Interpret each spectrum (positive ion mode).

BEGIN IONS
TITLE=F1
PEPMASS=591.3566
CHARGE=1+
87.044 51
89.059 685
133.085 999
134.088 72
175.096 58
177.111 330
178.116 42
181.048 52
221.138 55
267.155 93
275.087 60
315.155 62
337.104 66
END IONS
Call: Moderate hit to HO-PEG13-OH, OCCOCCOCCOCCOCCOCCOCCOCCOCCOCCOCCOCCOCCO; C26H54O14 as [M+H]+. The formula is firmer than the structure. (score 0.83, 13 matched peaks). tR 203 s.
Fragment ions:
221.138 C10H21O5+
177.111 C8H17O4+
175.096 C8H15O4+
133.085 C6H13O3+
89.059 C4H9O2+
87.044 C4H7O2+

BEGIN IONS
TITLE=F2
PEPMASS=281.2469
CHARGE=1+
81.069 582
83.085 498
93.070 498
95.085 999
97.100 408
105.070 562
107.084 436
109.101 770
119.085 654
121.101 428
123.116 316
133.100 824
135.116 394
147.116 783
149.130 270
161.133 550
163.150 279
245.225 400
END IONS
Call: The ion is C18H33O2+. tR 404 s.
Fragment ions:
245.225 C18H29+ (loss of 2 H2O)
147.116 C11H15+
135.116 C10H15+
133.100 C10H13+
123.116 C9H15+
121.101 C9H13+
119.085 C9H11+
109.101 C8H13+
107.084 C8H11+
105.070 C8H9+
95.085 C7H11+
93.070 C7H9+
83.085 C6H11+
81.069 C6H9+

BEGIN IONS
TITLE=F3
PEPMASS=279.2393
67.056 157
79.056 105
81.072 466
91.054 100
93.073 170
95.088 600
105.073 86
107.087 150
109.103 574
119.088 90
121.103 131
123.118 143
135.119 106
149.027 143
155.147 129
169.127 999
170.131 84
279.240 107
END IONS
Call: No annotation. tR 422 s.

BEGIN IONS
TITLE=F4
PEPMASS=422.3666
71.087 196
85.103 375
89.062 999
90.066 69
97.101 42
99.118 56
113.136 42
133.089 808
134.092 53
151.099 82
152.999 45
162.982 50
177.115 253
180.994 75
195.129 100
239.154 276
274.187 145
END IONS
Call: Not annotated. tR 442 s.

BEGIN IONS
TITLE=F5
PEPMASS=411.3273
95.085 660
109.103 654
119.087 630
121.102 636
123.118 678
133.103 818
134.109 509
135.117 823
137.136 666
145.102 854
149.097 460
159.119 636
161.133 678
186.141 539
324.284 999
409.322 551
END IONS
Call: Unknown. tR 507 s.

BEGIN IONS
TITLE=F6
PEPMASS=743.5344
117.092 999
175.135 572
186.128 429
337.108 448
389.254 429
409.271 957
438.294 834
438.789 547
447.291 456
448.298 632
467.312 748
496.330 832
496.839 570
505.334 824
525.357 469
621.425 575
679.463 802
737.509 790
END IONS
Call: Not annotated. tR 609 s.

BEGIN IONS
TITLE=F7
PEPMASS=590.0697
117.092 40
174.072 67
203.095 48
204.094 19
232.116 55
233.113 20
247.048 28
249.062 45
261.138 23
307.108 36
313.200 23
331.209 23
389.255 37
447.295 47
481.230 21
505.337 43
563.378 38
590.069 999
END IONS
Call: Not annotated. tR 616 s.

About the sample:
Species: Homo sapiens
Instrument: maXis
Preparation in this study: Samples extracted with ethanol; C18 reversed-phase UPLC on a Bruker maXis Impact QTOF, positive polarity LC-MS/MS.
Material: oral cavity swab
Method: C18 RP-UPLC maXis Impact positive mode
Clinical group: healthy late preterm infant
Repository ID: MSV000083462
